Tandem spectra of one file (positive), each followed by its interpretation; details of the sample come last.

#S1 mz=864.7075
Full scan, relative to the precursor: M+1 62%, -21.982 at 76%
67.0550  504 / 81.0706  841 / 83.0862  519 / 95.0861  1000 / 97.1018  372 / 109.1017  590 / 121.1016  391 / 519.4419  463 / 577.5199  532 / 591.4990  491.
triacylglycerol; TG 52:8; C55H90O6; [M+NH4]+. Only the total of carbons and double bonds is known. Eluted at 16.8 min. Energy setting: 27.5.
Assigned peaks: 591.4990: C37H67O5+; 577.5199: C37H69O4+; 519.4419: C33H59O4+; 109.1017: C8H13+; 97.1018: C7H13+; 95.0861: C7H11+; 83.0862: C6H11+; 81.0706: C6H9+; 67.0550: C5H7+

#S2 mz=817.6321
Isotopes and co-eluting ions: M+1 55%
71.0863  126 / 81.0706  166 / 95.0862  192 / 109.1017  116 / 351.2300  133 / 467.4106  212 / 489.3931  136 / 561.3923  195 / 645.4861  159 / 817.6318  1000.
C51H86NaO6+; most likely C51H86O6 as [M+Na]+. No structure assigned. Likely class: Glycerolipids. Eluted at 16.8 min. Energy setting: 27.5.
Assigned peaks: 817.6318: C51H86NaO6+ (precursor); 645.4861: C41H66NaO4+; 561.3923: C35H54NaO4+; 489.3931: C29H54NaO4+; 351.2300: C22H32NaO2+; 109.1017: C8H13+; 95.0862: C7H11+; 81.0706: C6H9+; 71.0863: C5H11+

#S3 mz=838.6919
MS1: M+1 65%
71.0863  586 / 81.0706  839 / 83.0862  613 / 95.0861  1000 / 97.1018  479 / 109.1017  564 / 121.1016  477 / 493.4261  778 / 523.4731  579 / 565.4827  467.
triacylglycerol; TG 50:7; C53H88O6; [M+NH4]+. Eluted at 16.8 min. Energy setting: 27.5.
Assigned peaks: 523.4731: C33H63O4+; 493.4261: C31H57O4+; 109.1017: C8H13+; 97.1018: C7H13+; 95.0861: C7H11+; 83.0862: C6H11+; 81.0706: C6H9+; 71.0863: C5H11+

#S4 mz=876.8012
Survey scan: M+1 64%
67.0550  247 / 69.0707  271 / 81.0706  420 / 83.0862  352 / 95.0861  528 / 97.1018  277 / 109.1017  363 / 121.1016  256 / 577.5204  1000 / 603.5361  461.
Level 3: TG 52:2 | C55H102O6 | [M+NH4]+. Eluted at 16.8 min. Energy setting: 27.5.
Assigned peaks: 603.5361: C39H71O4+; 577.5204: C37H69O4+; 109.1017: C8H13+; 97.1018: C7H13+; 95.0861: C7H11+; 83.0862: C6H11+; 81.0706: C6H9+; 69.0707: C5H9+; 67.0550: C5H7+

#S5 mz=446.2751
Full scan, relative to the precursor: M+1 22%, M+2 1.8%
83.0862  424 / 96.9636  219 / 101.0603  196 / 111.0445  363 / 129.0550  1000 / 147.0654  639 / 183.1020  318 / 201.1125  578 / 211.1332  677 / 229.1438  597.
C22H40NO8+; most likely C22H36O8 as [M+NH4]+. No structure assigned. Eluted at 16.8 min. Energy setting: 27.5.
Assigned peaks: 229.1438: C12H21O4+; 211.1332: C12H19O3+; 201.1125: C10H17O4+; 183.1020: C10H15O3+; 147.0654: C6H11O4+; 129.0550: C6H9O3+; 111.0445: C6H7O2+; 101.0603: C5H9O2+; 83.0862: C6H11+
Ranked candidates for C22H36O8 [M+NH4]+: 0.09 O=C1CCCCC(=O)OCCCCOC(=O)CCCCC(=O)OCCCCCCO1 (in silico); 0.04 CC1(C)COC(=O)CCCCC(=O)OCC(C)(C)COC(=O)CCCCC(=O)OC1; 0.03 O=C1CCCCCCC(=O)OCCCCOC(=O)CCCCC(=O)OCCCCO1 (in silico); 0.84 not listed

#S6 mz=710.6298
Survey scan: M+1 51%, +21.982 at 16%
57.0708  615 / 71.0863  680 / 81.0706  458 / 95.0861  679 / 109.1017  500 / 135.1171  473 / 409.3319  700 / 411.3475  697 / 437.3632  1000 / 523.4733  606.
Level 3: TG 40:1 | C43H80O6 | [M+NH4]+. Eluted at 16.8 min. Energy setting: 27.5.
Assigned peaks: 523.4733: C33H63O4+; 437.3632: C27H49O4+; 411.3475: C25H47O4+; 409.3319: C25H45O4+; 109.1017: C8H13+; 95.0861: C7H11+; 81.0706: C6H9+; 71.0863: C5H11+; 57.0708: C4H9+

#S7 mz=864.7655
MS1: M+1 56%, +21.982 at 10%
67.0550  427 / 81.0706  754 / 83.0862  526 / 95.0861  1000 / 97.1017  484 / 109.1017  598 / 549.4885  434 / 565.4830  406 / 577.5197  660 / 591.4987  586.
C53H102NO7+; most likely C53H98O7 as [M+NH4]+. No structure assigned. Likely class: Glycerolipids. Eluted at 16.8 min. Energy setting: 27.5.
Assigned peaks: 577.5197: C37H69O4+; 549.4885: C35H65O4+; 109.1017: C8H13+; 97.1017: C7H13+; 95.0861: C7H11+; 83.0862: C6H11+; 81.0706: C6H9+; 67.0550: C5H7+

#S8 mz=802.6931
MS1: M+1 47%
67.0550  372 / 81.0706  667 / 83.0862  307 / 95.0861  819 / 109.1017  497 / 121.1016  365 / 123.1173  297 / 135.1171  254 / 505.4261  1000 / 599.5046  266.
Level 3: TG 47:4 | C50H88O6 | [M+NH4]+. Sum composition; the individual chains are not resolved. Eluted at 16.9 min. Energy setting: 27.5.
Assigned peaks: 599.5046: C39H67O4+; 505.4261: C32H57O4+; 109.1017: C8H13+; 95.0861: C7H11+; 83.0862: C6H11+; 81.0706: C6H9+; 67.0550: C5H7+

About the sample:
Organism: Homo sapiens
Mass spectrometer: Thermo Q Exactive Orbitrap
Preparation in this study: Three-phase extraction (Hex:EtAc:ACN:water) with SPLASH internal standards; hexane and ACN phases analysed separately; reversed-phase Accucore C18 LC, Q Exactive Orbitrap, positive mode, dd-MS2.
Material: adipose tissue
Clinical group: healthy
Extract: hexane phase (neutral lipids)
Sample: chromatography: Reversed phase; Thermo Accucore C18 (150 x 2.1mm,2.6um); sample source: Abdominal WAT
Project: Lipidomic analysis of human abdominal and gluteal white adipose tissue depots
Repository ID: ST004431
